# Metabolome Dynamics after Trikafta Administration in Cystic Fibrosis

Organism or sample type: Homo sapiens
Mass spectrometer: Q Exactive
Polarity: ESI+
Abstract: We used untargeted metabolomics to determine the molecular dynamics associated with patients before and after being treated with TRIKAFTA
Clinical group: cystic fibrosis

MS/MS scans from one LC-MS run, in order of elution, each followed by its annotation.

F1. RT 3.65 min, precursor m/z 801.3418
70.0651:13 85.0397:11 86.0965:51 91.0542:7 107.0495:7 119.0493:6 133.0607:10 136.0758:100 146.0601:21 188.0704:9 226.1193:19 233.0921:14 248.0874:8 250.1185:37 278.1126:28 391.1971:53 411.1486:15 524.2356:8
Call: C36H49N8O13+; most likely C36H48N8O13 as [M+H]+. No structure assigned. Likely class: Polypeptides. Estimated probability 0.98.
Peaks:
70.0651 = C4H8N+
85.0397 = C3H5N2O+
86.0965 = C5H12N+
91.0542 = C7H7+
107.0495 = C7H7O+
119.0493 = C8H7O+
133.0607 = C4H9N2O3+
136.0758 = C8H10NO+
146.0601 = C9H8NO+
188.0704 = C11H10NO2+
226.1193 = C10H16N3O3+
233.0921 = C12H13N2O3+
248.0874 = C8H14N3O6+
250.1185 = C12H16N3O3+
278.1126 = C11H14N6O3+•

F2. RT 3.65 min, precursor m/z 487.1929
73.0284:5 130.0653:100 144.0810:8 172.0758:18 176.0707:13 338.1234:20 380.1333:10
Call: C21H31N2O11+; most likely C21H27NO11 as [M+NH4]+. No structure assigned. Estimated probability 0.98.
Peaks:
73.0284 = C3H5O2+
130.0653 = C9H8N+
144.0810 = C10H10N+
172.0758 = C11H10NO+
176.0707 = C10H10NO2+
338.1234 = C16H20NO7+
380.1333 = C18H22NO8+

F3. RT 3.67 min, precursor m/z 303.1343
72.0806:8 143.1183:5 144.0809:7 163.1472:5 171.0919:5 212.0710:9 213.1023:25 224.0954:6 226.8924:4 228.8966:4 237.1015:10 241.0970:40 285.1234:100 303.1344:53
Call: C16H19N2O4+; most likely C16H18N2O4 as [M+H]+. No structure assigned. Estimated probability 0.78.
Peaks:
72.0806 = C4H10N+
144.0809 = C10H10N+
171.0919 = C11H11N2+
212.0710 = C13H10NO2+ loss of C3H9NO2
213.1023 = C13H13N2O+ loss of C3H6O3
237.1015 = C15H13N2O+ loss of CH6O3
241.0970 = C14H13N2O2+ loss of C2H6O2
285.1234 = C16H17N2O3+ loss of H2O
303.1344 = C16H19N2O4+ (precursor)
Chance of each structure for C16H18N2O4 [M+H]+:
CC1=C(N2CC2)C(=O)c2c(CO)c(C=CCO)n(C)c2C1=O, p=0.14
O=C1CC(O)(C(O)CO)C2c3[nH]c4ccccc4c3CCN12, p=0.12
none of these, p=0.74

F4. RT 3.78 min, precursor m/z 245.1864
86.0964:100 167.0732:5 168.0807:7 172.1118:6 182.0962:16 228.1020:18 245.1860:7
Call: C12H25N2O3+; most likely C12H24N2O3 as [M+H]+. No structure assigned. Likely class: Carboxylic acids and derivatives. Estimated probability 0.99.
Peaks:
86.0964 = C5H12N+
245.1860 = C12H25N2O3+ (precursor)
Chance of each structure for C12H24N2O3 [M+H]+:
Leucylleucine, CC(C)CC(N)C(=O)NC(CC(C)C)C(=O)O, p=0.18
H-Leu-Ile-OH, CCC(C)C(NC(=O)C(N)CC(C)C)C(=O)O, p=0.06
Isoleucylisoleucine, CCC(C)C(N)C(=O)NC(C(=O)O)C(C)CC, p=0.04
none of these, p=0.72

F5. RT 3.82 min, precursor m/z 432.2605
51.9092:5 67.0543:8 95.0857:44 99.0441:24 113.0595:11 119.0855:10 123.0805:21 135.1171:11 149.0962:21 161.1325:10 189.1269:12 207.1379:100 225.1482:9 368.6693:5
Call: C21H38NO8+; most likely C21H34O8 as [M+NH4]+. No structure assigned. Estimated probability 0.92.
Peaks:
67.0543 = C5H7+
95.0857 = C7H11+
99.0441 = C5H7O2+
113.0595 = C6H9O2+
119.0855 = C9H11+
123.0805 = C8H11O+
135.1171 = C10H15+
149.0962 = C10H13O+
161.1325 = C12H17+
189.1269 = C13H17O+
207.1379 = C13H19O2+
225.1482 = C13H21O3+

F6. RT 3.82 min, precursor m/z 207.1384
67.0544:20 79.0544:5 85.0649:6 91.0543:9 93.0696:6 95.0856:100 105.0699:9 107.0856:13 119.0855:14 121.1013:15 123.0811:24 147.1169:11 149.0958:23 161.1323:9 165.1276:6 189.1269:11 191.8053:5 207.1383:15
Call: Composition C13H19O2+; not identified further. Estimated probability 1.00.
Peaks:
67.0544 = C5H7+
79.0544 = C6H7+
85.0649 = C5H9O+
91.0543 = C7H7+
93.0696 = C7H9+
95.0856 = C7H11+
105.0699 = C8H9+
107.0856 = C8H11+
119.0855 = C9H11+ loss of C4H8O2
121.1013 = C9H13+ loss of C4H6O2
123.0811 = C8H11O+ loss of C5H8O
147.1169 = C11H15+ loss of C2H4O2
149.0958 = C10H13O+ loss of C3H6O
161.1323 = C12H17+ loss of CH2O2
165.1276 = C11H17O+ loss of C2H2O
189.1269 = C13H17O+ loss of H2O
207.1383 = C13H19O2+ (precursor)

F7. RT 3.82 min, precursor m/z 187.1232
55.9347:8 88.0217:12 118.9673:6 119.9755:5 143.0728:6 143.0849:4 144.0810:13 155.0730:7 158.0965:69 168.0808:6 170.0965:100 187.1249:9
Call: C12H15N2+; most likely C12H14N2 as [M+H]+. No structure assigned. Estimated probability 0.98.
Peaks:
143.0849 = C11H11+ loss of CH4N2
144.0810 = C10H10N+ loss of C2H5N
158.0965 = C11H12N+ loss of CH3N
170.0965 = C12H12N+ loss of NH3
187.1249 = C12H15N2+ (precursor)
Chance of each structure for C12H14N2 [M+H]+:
Tetrahydroharman, CC1NCCc2c1[nH]c1ccccc21, p=0.30
1-methyl-2,3,4,5-tetrahydro-1H-pyrido[4,3-b]indole, CC1NCCc2[nH]c3ccccc3c21, p=0.06
CC1NCCc2c[nH]c3cccc1c23, p=0.03
none of these, p=0.61

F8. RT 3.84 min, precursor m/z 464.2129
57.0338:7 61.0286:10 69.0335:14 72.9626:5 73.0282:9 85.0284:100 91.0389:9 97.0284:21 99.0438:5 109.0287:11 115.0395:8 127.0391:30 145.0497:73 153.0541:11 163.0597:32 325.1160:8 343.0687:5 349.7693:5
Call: C20H34NO11+; most likely C20H30O11 as [M+NH4]+. No structure assigned. Likely class: Organooxygen compounds. Estimated probability 0.98.
Peaks:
57.0338 = C3H5O+
61.0286 = C2H5O2+
69.0335 = C4H5O+
73.0282 = C3H5O2+
85.0284 = C4H5O2+
91.0389 = C3H7O3+
97.0284 = C5H5O2+
99.0438 = C5H7O2+
109.0287 = C6H5O2+
115.0395 = C5H7O3+
127.0391 = C6H7O3+
145.0497 = C6H9O4+
153.0541 = C8H9O3+
163.0597 = C6H11O5+
Chance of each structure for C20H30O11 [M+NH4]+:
OCC1OC(OCC2OC(OCCc3ccccc3)C(O)C(O)C2O)C(O)C(O)C1O, p=0.13
Phenethyl sophoroside, OCC1OC(OC2C(OCCc3ccccc3)OC(CO)C(O)C2O)C(O)C(O)C1O, p=0.07
none of these, p=0.80

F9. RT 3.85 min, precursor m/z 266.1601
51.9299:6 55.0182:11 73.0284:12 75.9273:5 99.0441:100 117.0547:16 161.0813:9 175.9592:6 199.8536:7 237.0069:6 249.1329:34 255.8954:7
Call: Composition C11H24NO6+; not identified further. Estimated probability 0.99.
Peaks:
55.0182 = C3H3O+
73.0284 = C3H5O2+
99.0441 = C5H7O2+
117.0547 = C5H9O3+
161.0813 = C7H13O4+
249.1329 = C11H21O6+ loss of NH3

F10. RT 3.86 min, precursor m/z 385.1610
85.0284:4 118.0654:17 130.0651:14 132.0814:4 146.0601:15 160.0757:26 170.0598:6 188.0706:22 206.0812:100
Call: Level 3: related to the [M+NH4]+ ion of Cnidioside A, O=C(O)CCc1cc2ccoc2cc1OC1OC(CO)C(O)C(O)C1O, with +HN -O (-0.9840 Da). Formula C17H21NO8, [M+NH4]+. The formula is firmer than the structure.
Peaks:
85.0284 = C4H5O2+
118.0654 = C8H8N+
132.0814 = C9H10N+
146.0601 = C9H8NO+
160.0757 = C10H10NO+
188.0706 = C11H10NO2+
206.0812 = C11H12NO3+

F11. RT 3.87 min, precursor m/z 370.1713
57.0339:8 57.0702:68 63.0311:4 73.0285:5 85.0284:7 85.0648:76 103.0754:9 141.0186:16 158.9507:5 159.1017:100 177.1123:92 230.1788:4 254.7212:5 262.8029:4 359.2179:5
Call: C14H28NO10+; most likely C14H24O10 as [M+NH4]+. No structure assigned. Estimated probability 0.97.
Peaks:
57.0339 = C3H5O+
57.0702 = C4H9+
73.0285 = C3H5O2+
85.0284 = C4H5O2+
85.0648 = C5H9O+
103.0754 = C5H11O2+
141.0186 = C6H5O4+
159.1017 = C8H15O3+
177.1123 = C8H17O4+

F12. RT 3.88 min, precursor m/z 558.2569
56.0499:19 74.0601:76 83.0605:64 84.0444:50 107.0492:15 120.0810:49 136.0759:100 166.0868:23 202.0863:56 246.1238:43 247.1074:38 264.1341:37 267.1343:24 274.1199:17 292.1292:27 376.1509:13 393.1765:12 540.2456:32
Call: C27H36N5O8+; most likely C27H35N5O8 as [M+H]+. No structure assigned. Likely class: Polypeptides. Estimated probability 0.98.
Peaks:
56.0499 = C3H6N+
74.0601 = C3H8NO+
83.0605 = C4H7N2+
84.0444 = C4H6NO+
107.0492 = C7H7O+
120.0810 = C8H10N+
136.0759 = C8H10NO+
166.0868 = C9H12NO2+
202.0863 = C12H12NO2+
246.1238 = C13H16N3O2+
247.1074 = C13H15N2O3+
264.1341 = C13H18N3O3+
267.1343 = C13H19N2O4+
274.1199 = C16H18O4+•
292.1292 = C14H18N3O4+
376.1509 = C18H22N3O6+
393.1765 = C18H25N4O6+
540.2456 = C27H34N5O7+ loss of H2O
Chance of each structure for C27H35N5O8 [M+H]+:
CC(O)C(NC(=O)C(Cc1ccc(O)cc1)NC(=O)C(N)CCC(N)=O)C(=O)NC(Cc1ccccc1)C(=O)O (in silico), p=0.21
none of these, p=0.79
